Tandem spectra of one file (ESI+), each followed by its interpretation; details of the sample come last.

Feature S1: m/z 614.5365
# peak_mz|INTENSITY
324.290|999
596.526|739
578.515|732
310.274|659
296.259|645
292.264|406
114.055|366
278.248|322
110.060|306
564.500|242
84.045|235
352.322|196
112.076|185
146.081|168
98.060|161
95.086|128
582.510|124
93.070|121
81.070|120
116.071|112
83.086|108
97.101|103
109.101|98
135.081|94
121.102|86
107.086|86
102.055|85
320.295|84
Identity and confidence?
C36H72NO6+; most likely C36H71NO6 as [M+H]+. No structure assigned. tR 602 s.
Assigned peaks: 596.526 = C36H70NO5+ (H2O lost) | 582.510 = C35H68NO5+ (CH4O lost) | 578.515 = C36H68NO4+ (2 H2O lost) | 564.500 = C35H66NO4+ (CH6O2 lost) | 352.322 = C22H42NO2+ | 324.290 = C20H38NO2+ | 320.295 = C21H38NO+ | 310.274 = C19H36NO2+ | 296.259 = C18H34NO2+ | 292.264 = C19H34NO+ | 278.248 = C18H32NO+ | 146.081 = C6H12NO3+ | 135.081 = C9H11O+ | 116.071 = C5H10NO2+ | 114.055 = C5H8NO2+ | 112.076 = C6H10NO+ | 110.060 = C6H8NO+ | 109.101 = C8H13+ | 107.086 = C8H11+ | 102.055 = C4H8NO2+ | 98.060 = C5H8NO+ | 97.101 = C7H13+ | 95.086 = C7H11+ | 93.070 = C7H9+ | 84.045 = C4H6NO+ | 83.086 = C6H11+ | 81.070 = C6H9+

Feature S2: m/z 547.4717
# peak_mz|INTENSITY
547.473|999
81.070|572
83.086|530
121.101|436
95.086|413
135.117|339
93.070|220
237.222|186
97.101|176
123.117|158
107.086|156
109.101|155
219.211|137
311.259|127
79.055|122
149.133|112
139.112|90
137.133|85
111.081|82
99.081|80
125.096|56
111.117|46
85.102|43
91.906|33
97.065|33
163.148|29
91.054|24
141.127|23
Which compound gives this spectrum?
Ion formula C35H63O4+; adduct and structure open. tR 580 s.
Assigned peaks: 547.473 = precursor | 311.259 = C19H35O3+ | 237.222 = C16H29O+ | 219.211 = C16H27+ | 163.148 = C12H19+ | 149.133 = C11H17+ | 141.127 = C9H17O+ | 139.112 = C9H15O+ | 137.133 = C10H17+ | 135.117 = C10H15+ | 125.096 = C8H13O+ | 111.117 = C8H15+ | 111.081 = C7H11O+ | 109.101 = C8H13+ | 107.086 = C8H11+ | 99.081 = C6H11O+ | 97.101 = C7H13+ | 97.065 = C6H9O+ | 95.086 = C7H11+ | 93.070 = C7H9+ | 91.054 = C7H7+ | 85.102 = C6H13+ | 83.086 = C6H11+ | 81.070 = C6H9+ | 79.055 = C6H7+

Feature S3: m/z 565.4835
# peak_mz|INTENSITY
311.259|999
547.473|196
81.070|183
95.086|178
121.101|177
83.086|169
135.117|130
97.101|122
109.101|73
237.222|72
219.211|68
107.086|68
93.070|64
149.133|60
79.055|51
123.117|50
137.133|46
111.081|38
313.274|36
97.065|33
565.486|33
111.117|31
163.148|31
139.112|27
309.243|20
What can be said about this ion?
Ion formula C35H65O5+; adduct and structure open. tR 580 s.
Assigned peaks: 565.486 = precursor | 547.473 = C35H63O4+ (H2O lost) | 311.259 = C19H35O3+ | 237.222 = C16H29O+ | 219.211 = C16H27+ | 149.133 = C11H17+ | 137.133 = C10H17+ | 135.117 = C10H15+ | 109.101 = C8H13+ | 107.086 = C8H11+ | 97.101 = C7H13+ | 95.086 = C7H11+ | 93.070 = C7H9+ | 83.086 = C6H11+ | 81.070 = C6H9+ | 79.055 = C6H7+

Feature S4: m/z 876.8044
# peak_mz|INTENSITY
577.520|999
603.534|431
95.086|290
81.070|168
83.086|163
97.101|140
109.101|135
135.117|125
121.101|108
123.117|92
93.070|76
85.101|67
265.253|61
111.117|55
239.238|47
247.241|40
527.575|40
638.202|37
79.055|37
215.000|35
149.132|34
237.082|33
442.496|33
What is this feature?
[M+NH4]+ of TG 52:2, C55H102O6 (rule-based lipid annotation). tR 607 s.
Assigned peaks: 603.534 = C39H71O4+ | 577.520 = C37H69O4+ | 265.253 = C18H33O+ | 135.117 = C10H15+ | 111.117 = C8H15+ | 109.101 = C8H13+ | 97.101 = C7H13+ | 95.086 = C7H11+ | 93.070 = C7H9+ | 85.101 = C6H13+ | 83.086 = C6H11+ | 81.070 = C6H9+

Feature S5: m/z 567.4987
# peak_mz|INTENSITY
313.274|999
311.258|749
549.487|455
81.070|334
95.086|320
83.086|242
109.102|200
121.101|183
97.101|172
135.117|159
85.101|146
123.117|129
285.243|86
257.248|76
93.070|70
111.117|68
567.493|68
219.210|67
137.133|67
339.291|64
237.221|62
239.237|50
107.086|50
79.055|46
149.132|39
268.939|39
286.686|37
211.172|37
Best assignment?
C35H67O5+; most likely C35H66O5 as [M+H]+. No structure assigned. Likely class: Glycerolipids. tR 616 s.
Assigned peaks: 567.493 = precursor | 549.487 = C35H65O4+ (H2O lost) | 339.291 = C21H39O3+ | 313.274 = C19H37O3+ | 311.258 = C19H35O3+ | 285.243 = C17H33O3+ | 257.248 = C16H33O2+ | 239.237 = C16H31O+ | 237.221 = C16H29O+ | 219.210 = C16H27+ | 137.133 = C10H17+ | 135.117 = C10H15+ | 111.117 = C8H15+ | 109.102 = C8H13+ | 107.086 = C8H11+ | 97.101 = C7H13+ | 95.086 = C7H11+ | 93.070 = C7H9+ | 85.101 = C6H13+ | 83.086 = C6H11+ | 81.070 = C6H9+ | 79.055 = C6H7+

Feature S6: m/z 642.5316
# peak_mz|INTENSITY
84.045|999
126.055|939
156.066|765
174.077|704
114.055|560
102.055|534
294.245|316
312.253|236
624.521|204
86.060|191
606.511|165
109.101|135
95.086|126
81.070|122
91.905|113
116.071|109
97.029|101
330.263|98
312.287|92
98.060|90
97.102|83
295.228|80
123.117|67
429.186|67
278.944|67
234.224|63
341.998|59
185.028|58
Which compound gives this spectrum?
Ion formula C37H72NO7+; adduct and structure open. tR 586 s.
Assigned peaks: 624.521 = C37H70NO6+ (H2O lost) | 606.511 = C37H68NO5+ (2 H2O lost) | 330.263 = C18H36NO4+ | 312.253 = C18H34NO3+ | 295.228 = C18H31O3+ | 174.077 = C7H12NO4+ | 156.066 = C7H10NO3+ | 126.055 = C6H8NO2+ | 116.071 = C5H10NO2+ | 114.055 = C5H8NO2+ | 109.101 = C8H13+ | 102.055 = C4H8NO2+ | 98.060 = C5H8NO+ | 97.102 = C7H13+ | 97.029 = C5H5O2+ | 95.086 = C7H11+ | 86.060 = C4H8NO+ | 84.045 = C4H6NO+ | 81.070 = C6H9+

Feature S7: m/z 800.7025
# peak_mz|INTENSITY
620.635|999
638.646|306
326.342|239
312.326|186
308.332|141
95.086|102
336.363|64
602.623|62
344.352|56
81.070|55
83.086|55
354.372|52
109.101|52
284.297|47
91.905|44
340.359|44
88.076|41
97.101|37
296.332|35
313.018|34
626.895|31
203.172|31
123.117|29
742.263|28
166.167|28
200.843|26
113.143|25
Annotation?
C47H94NO8+; most likely C47H93NO8 as [M+H]+. No structure assigned. tR 612 s.
Assigned peaks: 638.646 = C41H84NO3+ | 620.635 = C41H82NO2+ | 602.623 = C41H80NO+ | 344.352 = C21H46NO2+ | 340.359 = C22H46NO+ | 336.363 = C23H46N+ | 326.342 = C21H44NO+ | 312.326 = C20H42NO+ | 308.332 = C21H42N+ | 109.101 = C8H13+ | 95.086 = C7H11+ | 88.076 = C4H10NO+ | 83.086 = C6H11+ | 81.070 = C6H9+

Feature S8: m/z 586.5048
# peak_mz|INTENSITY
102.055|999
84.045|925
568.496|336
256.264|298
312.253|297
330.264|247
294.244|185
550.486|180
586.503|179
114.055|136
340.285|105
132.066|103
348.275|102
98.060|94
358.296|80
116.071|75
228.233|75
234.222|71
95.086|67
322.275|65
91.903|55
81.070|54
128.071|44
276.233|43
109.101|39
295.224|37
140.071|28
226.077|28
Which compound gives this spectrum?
Ion formula probably C34H68NO6+. tR 583 s.
Assigned peaks: 586.503 = precursor | 568.496 = C34H66NO5+ (H2O lost) | 550.486 = C34H64NO4+ (2 H2O lost) | 358.296 = C20H40NO4+ | 348.275 = C18H38NO5+ | 340.285 = C20H38NO3+ | 330.264 = C18H36NO4+ | 322.275 = C20H36NO2+ | 312.253 = C18H34NO3+ | 294.244 = C18H32NO2+ | 276.233 = C18H30NO+ | 256.264 = C16H34NO+ | 234.222 = C16H28N+ | 228.233 = C14H30NO+ | 132.066 = C5H10NO3+ | 128.071 = C6H10NO2+ | 116.071 = C5H10NO2+ | 114.055 = C5H8NO2+ | 102.055 = C4H8NO2+ | 98.060 = C5H8NO+ | 95.086 = C7H11+ | 84.045 = C4H6NO+ | 81.070 = C6H9+

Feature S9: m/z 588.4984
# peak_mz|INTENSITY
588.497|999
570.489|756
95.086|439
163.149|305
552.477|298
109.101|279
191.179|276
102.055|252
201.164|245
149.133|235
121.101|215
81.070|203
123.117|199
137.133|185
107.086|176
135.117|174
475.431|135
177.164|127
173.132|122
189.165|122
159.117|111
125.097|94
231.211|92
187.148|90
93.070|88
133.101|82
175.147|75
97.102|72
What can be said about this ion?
C37H66NO4+; most likely C37H65NO4 as [M+H]+. No structure assigned. tR 605 s.
Structure candidates for C37H65NO4 [M+H]+, most likely first: CC(=O)NCC(O)C(O)C(O)CCC(C)C1CCC2(C)C1CCC1(C)C2CCC2C3(C)CCCC(C)(C)C3CCC21C (in silico), p=0.15 | CC(=O)OC(CN)C(O)C(O)CCC(C)C1CCC2(C)C1CCC1(C)C2CCC2C3(C)CCCC(C)(C)C3CCC21C, p=0.07 | something else, p=0.78
Assigned peaks: 588.497 = precursor | 570.489 = C37H64NO3+ (H2O lost) | 552.477 = C37H62NO2+ (2 H2O lost) | 475.431 = C35H55+ | 231.211 = C17H27+ | 201.164 = C15H21+ | 191.179 = C14H23+ | 189.165 = C14H21+ | 187.148 = C14H19+ | 177.164 = C13H21+ | 175.147 = C13H19+ | 173.132 = C13H17+ | 163.149 = C12H19+ | 159.117 = C12H15+ | 149.133 = C11H17+ | 137.133 = C10H17+ | 135.117 = C10H15+ | 133.101 = C10H13+ | 125.097 = C8H13O+ | 109.101 = C8H13+ | 107.086 = C8H11+ | 102.055 = C4H8NO2+ | 97.102 = C7H13+ | 95.086 = C7H11+ | 93.070 = C7H9+ | 81.070 = C6H9+

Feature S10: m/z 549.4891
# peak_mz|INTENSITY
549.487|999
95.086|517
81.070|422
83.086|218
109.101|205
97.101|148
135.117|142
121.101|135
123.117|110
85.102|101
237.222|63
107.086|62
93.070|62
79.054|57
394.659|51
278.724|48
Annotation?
C35H65O4+; most likely C35H66O5 as [M+H-H2O]+. No structure assigned. Likely class: Glycerolipids. tR 617 s.
Assigned peaks: 549.487 = precursor | 237.222 = C16H29O+ | 135.117 = C10H15+ | 109.101 = C8H13+ | 107.086 = C8H11+ | 97.101 = C7H13+ | 95.086 = C7H11+ | 93.070 = C7H9+ | 85.102 = C6H13+ | 83.086 = C6H11+ | 81.070 = C6H9+ | 79.054 = C6H7+

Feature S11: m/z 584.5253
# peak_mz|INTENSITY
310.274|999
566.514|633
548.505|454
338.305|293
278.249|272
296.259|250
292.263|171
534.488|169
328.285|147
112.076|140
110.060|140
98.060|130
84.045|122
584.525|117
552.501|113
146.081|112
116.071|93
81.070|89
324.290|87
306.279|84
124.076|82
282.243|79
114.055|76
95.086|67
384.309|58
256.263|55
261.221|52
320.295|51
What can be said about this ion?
Ion formula C35H70NO5+; adduct and structure open. tR 623 s.
Assigned peaks: 584.525 = precursor | 566.514 = C35H68NO4+ (H2O lost) | 552.501 = C34H66NO4+ (CH4O lost) | 548.505 = C35H66NO3+ (2 H2O lost) | 534.488 = C34H64NO3+ (CH6O2 lost) | 338.305 = C21H40NO2+ | 328.285 = C19H38NO3+ | 324.290 = C20H38NO2+ | 320.295 = C21H38NO+ | 310.274 = C19H36NO2+ | 306.279 = C20H36NO+ | 296.259 = C18H34NO2+ | 292.263 = C19H34NO+ | 282.243 = C17H32NO2+ | 278.249 = C18H32NO+ | 261.221 = C18H29O+ | 256.263 = C16H34NO+ | 146.081 = C6H12NO3+ | 124.076 = C7H10NO+ | 116.071 = C5H10NO2+ | 114.055 = C5H8NO2+ | 112.076 = C6H10NO+ | 110.060 = C6H8NO+ | 98.060 = C5H8NO+ | 95.086 = C7H11+ | 84.045 = C4H6NO+ | 81.070 = C6H9+

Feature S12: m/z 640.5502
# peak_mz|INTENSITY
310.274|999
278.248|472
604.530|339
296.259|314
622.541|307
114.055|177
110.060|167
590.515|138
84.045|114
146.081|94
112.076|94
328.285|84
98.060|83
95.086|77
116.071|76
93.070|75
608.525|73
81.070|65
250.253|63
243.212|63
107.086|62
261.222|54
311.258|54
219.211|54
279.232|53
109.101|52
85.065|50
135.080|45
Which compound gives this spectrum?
Ion formula C38H74NO6+; adduct and structure open. tR 621 s.
Assigned peaks: 622.541 = C38H72NO5+ (H2O lost) | 608.525 = C37H70NO5+ (CH4O lost) | 604.530 = C38H70NO4+ (2 H2O lost) | 590.515 = C37H68NO4+ (CH6O2 lost) | 328.285 = C19H38NO3+ | 311.258 = C19H35O3+ | 310.274 = C19H36NO2+ | 296.259 = C18H34NO2+ | 279.232 = C18H31O2+ | 278.248 = C18H32NO+ | 261.222 = C18H29O+ | 250.253 = C17H32N+ | 243.212 = C18H27+ | 219.211 = C16H27+ | 146.081 = C6H12NO3+ | 135.080 = C9H11O+ | 116.071 = C5H10NO2+ | 114.055 = C5H8NO2+ | 112.076 = C6H10NO+ | 110.060 = C6H8NO+ | 109.101 = C8H13+ | 107.086 = C8H11+ | 98.060 = C5H8NO+ | 95.086 = C7H11+ | 93.070 = C7H9+ | 85.065 = C5H9O+ | 84.045 = C4H6NO+ | 81.070 = C6H9+

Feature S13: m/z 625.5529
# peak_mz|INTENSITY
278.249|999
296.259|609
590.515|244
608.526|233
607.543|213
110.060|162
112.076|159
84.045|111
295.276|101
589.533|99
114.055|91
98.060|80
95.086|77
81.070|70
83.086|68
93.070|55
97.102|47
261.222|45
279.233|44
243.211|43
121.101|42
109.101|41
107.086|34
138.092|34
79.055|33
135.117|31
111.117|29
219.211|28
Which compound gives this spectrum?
Ion formula probably C37H73N2O5+. tR 579 s.
Assigned peaks: 608.526 = C37H70NO5+ (NH3 lost) | 607.543 = C37H71N2O4+ (H2O lost) | 590.515 = C37H68NO4+ (H2O + NH3 lost) | 589.533 = C37H69N2O3+ (2 H2O lost) | 296.259 = C18H34NO2+ | 279.233 = C18H31O2+ | 278.249 = C18H32NO+ | 261.222 = C18H29O+ | 243.211 = C18H27+ | 114.055 = C5H8NO2+ | 112.076 = C6H10NO+ | 110.060 = C6H8NO+ | 109.101 = C8H13+ | 98.060 = C5H8NO+ | 97.102 = C7H13+ | 95.086 = C7H11+ | 93.070 = C7H9+ | 84.045 = C4H6NO+ | 83.086 = C6H11+ | 81.070 = C6H9+

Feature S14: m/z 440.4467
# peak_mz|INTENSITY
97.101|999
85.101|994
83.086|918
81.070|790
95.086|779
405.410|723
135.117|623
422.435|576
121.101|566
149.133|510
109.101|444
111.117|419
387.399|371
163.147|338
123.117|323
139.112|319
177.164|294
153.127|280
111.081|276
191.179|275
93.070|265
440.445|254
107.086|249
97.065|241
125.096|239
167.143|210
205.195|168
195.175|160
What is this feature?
C28H58NO2+; most likely C28H57NO2 as [M+H]+. No structure assigned. tR 608 s.
Assigned peaks: 440.445 = precursor | 422.435 = C28H56NO+ (H2O lost) | 405.410 = C28H53O+ (H2O + NH3 lost) | 387.399 = C28H51+ (2 H2O + NH3 lost) | 205.195 = C15H25+ | 195.175 = C13H23O+ | 191.179 = C14H23+ | 177.164 = C13H21+ | 167.143 = C11H19O+ | 163.147 = C12H19+ | 153.127 = C10H17O+ | 149.133 = C11H17+ | 139.112 = C9H15O+ | 135.117 = C10H15+ | 125.096 = C8H13O+ | 111.117 = C8H15+ | 111.081 = C7H11O+ | 109.101 = C8H13+ | 107.086 = C8H11+ | 97.101 = C7H13+ | 97.065 = C6H9O+ | 95.086 = C7H11+ | 93.070 = C7H9+ | 85.101 = C6H13+ | 83.086 = C6H11+ | 81.070 = C6H9+

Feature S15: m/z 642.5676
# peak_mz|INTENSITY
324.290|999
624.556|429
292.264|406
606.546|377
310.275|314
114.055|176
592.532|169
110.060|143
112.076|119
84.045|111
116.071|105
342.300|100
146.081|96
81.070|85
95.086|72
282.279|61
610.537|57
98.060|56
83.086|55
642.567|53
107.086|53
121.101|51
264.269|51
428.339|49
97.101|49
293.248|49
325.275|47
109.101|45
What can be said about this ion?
Ion formula C38H76NO6+; adduct and structure open. tR 652 s.
Assigned peaks: 642.567 = precursor | 624.556 = C38H74NO5+ (H2O lost) | 606.546 = C38H72NO4+ (2 H2O lost) | 592.532 = C37H70NO4+ (CH6O2 lost) | 428.339 = C24H46NO5+ | 342.300 = C20H40NO3+ | 325.275 = C20H37O3+ | 324.290 = C20H38NO2+ | 310.275 = C19H36NO2+ | 293.248 = C19H33O2+ | 292.264 = C19H34NO+ | 282.279 = C18H36NO+ | 264.269 = C18H34N+ | 146.081 = C6H12NO3+ | 116.071 = C5H10NO2+ | 114.055 = C5H8NO2+ | 112.076 = C6H10NO+ | 110.060 = C6H8NO+ | 109.101 = C8H13+ | 107.086 = C8H11+ | 98.060 = C5H8NO+ | 97.101 = C7H13+ | 95.086 = C7H11+ | 84.045 = C4H6NO+ | 83.086 = C6H11+ | 81.070 = C6H9+

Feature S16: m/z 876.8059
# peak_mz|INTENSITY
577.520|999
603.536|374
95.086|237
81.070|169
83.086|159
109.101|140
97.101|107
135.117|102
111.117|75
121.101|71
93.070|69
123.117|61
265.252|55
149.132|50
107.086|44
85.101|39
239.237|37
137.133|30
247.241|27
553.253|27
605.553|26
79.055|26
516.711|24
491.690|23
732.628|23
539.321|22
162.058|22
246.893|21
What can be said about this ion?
Lipid: TG 52:2 (C55H102O6, [M+NH4]+). tR 651 s.
Assigned peaks: 603.536 = C39H71O4+ | 577.520 = C37H69O4+ | 265.252 = C18H33O+ | 149.132 = C11H17+ | 135.117 = C10H15+ | 111.117 = C8H15+ | 109.101 = C8H13+ | 107.086 = C8H11+ | 97.101 = C7H13+ | 95.086 = C7H11+ | 93.070 = C7H9+ | 83.086 = C6H11+ | 81.070 = C6H9+

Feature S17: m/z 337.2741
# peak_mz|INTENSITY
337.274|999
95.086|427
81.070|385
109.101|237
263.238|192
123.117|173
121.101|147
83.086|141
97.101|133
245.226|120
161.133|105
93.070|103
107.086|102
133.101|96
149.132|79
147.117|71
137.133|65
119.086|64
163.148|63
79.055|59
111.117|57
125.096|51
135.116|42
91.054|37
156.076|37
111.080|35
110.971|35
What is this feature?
Ion formula C21H37O3+; adduct and structure open. tR 587 s.
Assigned peaks: 337.274 = precursor | 263.238 = C18H31O+ (C3H6O2 lost) | 245.226 = C18H29+ (C3H8O3 lost) | 163.148 = C12H19+ | 161.133 = C12H17+ | 149.132 = C11H17+ | 147.117 = C11H15+ | 137.133 = C10H17+ | 135.116 = C10H15+ | 133.101 = C10H13+ | 125.096 = C8H13O+ | 119.086 = C9H11+ | 111.117 = C8H15+ | 111.080 = C7H11O+ | 109.101 = C8H13+ | 107.086 = C8H11+ | 97.101 = C7H13+ | 95.086 = C7H11+ | 93.070 = C7H9+ | 91.054 = C7H7+ | 83.086 = C6H11+ | 81.070 = C6H9+ | 79.055 = C6H7+

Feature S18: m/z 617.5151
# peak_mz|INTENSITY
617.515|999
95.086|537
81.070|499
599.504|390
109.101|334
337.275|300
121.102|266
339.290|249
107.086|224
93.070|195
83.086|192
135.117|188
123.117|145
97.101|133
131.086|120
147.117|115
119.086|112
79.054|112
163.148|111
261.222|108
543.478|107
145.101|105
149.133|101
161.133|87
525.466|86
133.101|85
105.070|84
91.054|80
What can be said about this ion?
Ion formula probably C39H69O5+. tR 590 s.
Assigned peaks: 617.515 = precursor | 599.504 = C39H67O4+ (H2O lost) | 543.478 = C36H63O3+ (C3H6O2 lost) | 525.466 = C36H61O2+ (C3H8O3 lost) | 339.290 = C21H39O3+ | 337.275 = C21H37O3+ | 261.222 = C18H29O+ | 163.148 = C12H19+ | 161.133 = C12H17+ | 149.133 = C11H17+ | 147.117 = C11H15+ | 145.101 = C11H13+ | 135.117 = C10H15+ | 133.101 = C10H13+ | 131.086 = C10H11+ | 119.086 = C9H11+ | 109.101 = C8H13+ | 107.086 = C8H11+ | 105.070 = C8H9+ | 97.101 = C7H13+ | 95.086 = C7H11+ | 93.070 = C7H9+ | 91.054 = C7H7+ | 83.086 = C6H11+ | 81.070 = C6H9+ | 79.054 = C6H7+

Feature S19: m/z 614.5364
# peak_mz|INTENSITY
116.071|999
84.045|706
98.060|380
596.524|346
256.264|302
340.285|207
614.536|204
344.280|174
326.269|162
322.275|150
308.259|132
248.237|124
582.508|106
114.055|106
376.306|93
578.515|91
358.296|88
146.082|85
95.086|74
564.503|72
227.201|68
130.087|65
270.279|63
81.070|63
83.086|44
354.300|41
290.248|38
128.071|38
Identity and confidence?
C36H72NO6+; most likely C36H71NO6 as [M+H]+. No structure assigned. tR 636 s.
Assigned peaks: 614.536 = precursor | 596.524 = C36H70NO5+ (H2O lost) | 582.508 = C35H68NO5+ (CH4O lost) | 578.515 = C36H68NO4+ (2 H2O lost) | 376.306 = C20H42NO5+ | 358.296 = C20H40NO4+ | 354.300 = C21H40NO3+ | 344.280 = C19H38NO4+ | 340.285 = C20H38NO3+ | 326.269 = C19H36NO3+ | 322.275 = C20H36NO2+ | 308.259 = C19H34NO2+ | 270.279 = C17H36NO+ | 256.264 = C16H34NO+ | 248.237 = C17H30N+ | 227.201 = C14H27O2+ | 146.082 = C6H12NO3+ | 130.087 = C6H12NO2+ | 116.071 = C5H10NO2+ | 114.055 = C5H8NO2+ | 98.060 = C5H8NO+ | 95.086 = C7H11+ | 84.045 = C4H6NO+ | 83.086 = C6H11+ | 81.070 = C6H9+

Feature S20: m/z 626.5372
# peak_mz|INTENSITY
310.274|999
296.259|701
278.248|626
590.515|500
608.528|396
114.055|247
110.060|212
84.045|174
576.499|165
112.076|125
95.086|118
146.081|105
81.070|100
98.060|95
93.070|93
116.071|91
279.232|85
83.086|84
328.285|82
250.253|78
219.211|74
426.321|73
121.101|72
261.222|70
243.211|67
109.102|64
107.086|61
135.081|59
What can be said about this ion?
Ion formula C37H72NO6+; adduct and structure open. tR 591 s.
Assigned peaks: 590.515 = C37H68NO4+ (2 H2O lost) | 576.499 = C36H66NO4+ (CH6O2 lost) | 426.321 = C24H44NO5+ | 328.285 = C19H38NO3+ | 310.274 = C19H36NO2+ | 296.259 = C18H34NO2+ | 279.232 = C18H31O2+ | 278.248 = C18H32NO+ | 261.222 = C18H29O+ | 250.253 = C17H32N+ | 243.211 = C18H27+ | 219.211 = C16H27+ | 146.081 = C6H12NO3+ | 135.081 = C9H11O+ | 116.071 = C5H10NO2+ | 114.055 = C5H8NO2+ | 112.076 = C6H10NO+ | 110.060 = C6H8NO+ | 109.102 = C8H13+ | 107.086 = C8H11+ | 98.060 = C5H8NO+ | 95.086 = C7H11+ | 93.070 = C7H9+ | 84.045 = C4H6NO+ | 83.086 = C6H11+ | 81.070 = C6H9+

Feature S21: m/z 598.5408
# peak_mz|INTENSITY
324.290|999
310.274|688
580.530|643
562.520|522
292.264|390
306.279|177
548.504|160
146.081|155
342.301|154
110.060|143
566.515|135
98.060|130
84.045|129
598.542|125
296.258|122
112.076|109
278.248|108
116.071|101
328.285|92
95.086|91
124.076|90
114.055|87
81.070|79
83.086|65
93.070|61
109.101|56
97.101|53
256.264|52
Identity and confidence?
C36H72NO5+; most likely C36H71NO5 as [M+H]+. No structure assigned. tR 635 s.
Assigned peaks: 598.542 = precursor | 580.530 = C36H70NO4+ (H2O lost) | 566.515 = C35H68NO4+ (CH4O lost) | 562.520 = C36H68NO3+ (2 H2O lost) | 548.504 = C35H66NO3+ (CH6O2 lost) | 342.301 = C20H40NO3+ | 328.285 = C19H38NO3+ | 324.290 = C20H38NO2+ | 310.274 = C19H36NO2+ | 306.279 = C20H36NO+ | 296.258 = C18H34NO2+ | 292.264 = C19H34NO+ | 278.248 = C18H32NO+ | 256.264 = C16H34NO+ | 146.081 = C6H12NO3+ | 124.076 = C7H10NO+ | 116.071 = C5H10NO2+ | 114.055 = C5H8NO2+ | 112.076 = C6H10NO+ | 110.060 = C6H8NO+ | 109.101 = C8H13+ | 98.060 = C5H8NO+ | 97.101 = C7H13+ | 95.086 = C7H11+ | 93.070 = C7H9+ | 84.045 = C4H6NO+ | 83.086 = C6H11+ | 81.070 = C6H9+

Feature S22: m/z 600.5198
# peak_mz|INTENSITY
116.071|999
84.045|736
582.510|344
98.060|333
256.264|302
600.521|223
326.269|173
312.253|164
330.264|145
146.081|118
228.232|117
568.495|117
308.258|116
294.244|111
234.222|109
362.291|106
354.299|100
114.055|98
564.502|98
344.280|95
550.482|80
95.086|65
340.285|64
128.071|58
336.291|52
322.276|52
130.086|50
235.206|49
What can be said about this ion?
C35H70NO6+; most likely C35H69NO6 as [M+H]+. No structure assigned. tR 621 s.
Assigned peaks: 600.521 = precursor | 582.510 = C35H68NO5+ (H2O lost) | 568.495 = C34H66NO5+ (CH4O lost) | 550.482 = C34H64NO4+ (CH6O2 lost) | 362.291 = C19H40NO5+ | 354.299 = C21H40NO3+ | 344.280 = C19H38NO4+ | 340.285 = C20H38NO3+ | 330.264 = C18H36NO4+ | 326.269 = C19H36NO3+ | 312.253 = C18H34NO3+ | 308.258 = C19H34NO2+ | 294.244 = C18H32NO2+ | 256.264 = C16H34NO+ | 235.206 = C16H27O+ | 234.222 = C16H28N+ | 228.232 = C14H30NO+ | 146.081 = C6H12NO3+ | 130.086 = C6H12NO2+ | 128.071 = C6H10NO2+ | 116.071 = C5H10NO2+ | 114.055 = C5H8NO2+ | 98.060 = C5H8NO+ | 95.086 = C7H11+ | 84.045 = C4H6NO+

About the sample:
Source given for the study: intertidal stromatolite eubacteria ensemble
Mass spectrometer: Q Exactive
Study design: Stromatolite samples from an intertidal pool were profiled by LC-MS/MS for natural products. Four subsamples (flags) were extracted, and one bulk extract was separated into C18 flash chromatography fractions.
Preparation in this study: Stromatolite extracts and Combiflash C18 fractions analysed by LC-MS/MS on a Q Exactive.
Setting: intertidal pool
Title: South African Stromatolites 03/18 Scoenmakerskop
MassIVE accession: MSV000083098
